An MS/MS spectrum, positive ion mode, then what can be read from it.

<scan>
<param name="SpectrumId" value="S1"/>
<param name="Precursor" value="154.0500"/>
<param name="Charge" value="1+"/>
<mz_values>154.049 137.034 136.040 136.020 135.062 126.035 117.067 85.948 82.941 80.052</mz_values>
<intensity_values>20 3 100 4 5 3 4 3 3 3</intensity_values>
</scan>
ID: C7H8NO3+; most likely C7H7NO3 as [M+H]+. No structure assigned. Confidence 0.99. Elutes at 51 s.
Possible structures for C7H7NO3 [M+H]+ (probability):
4-aminosalicylic acid, Nc1ccc(C(=O)O)c(O)c1: 0.34
3-Hydroxyanthranilic acid, Nc1c(O)cccc1C(=O)O: 0.05
5-Aminosalicylic acid, Nc1ccc(O)c(C(=O)O)c1: 0.04
not listed: 0.57

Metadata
Organism: Homo sapiens
Instrument: maXis
Study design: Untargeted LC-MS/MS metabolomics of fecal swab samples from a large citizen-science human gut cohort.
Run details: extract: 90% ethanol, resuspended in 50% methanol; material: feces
Dataset: AmericanGut3K dataset
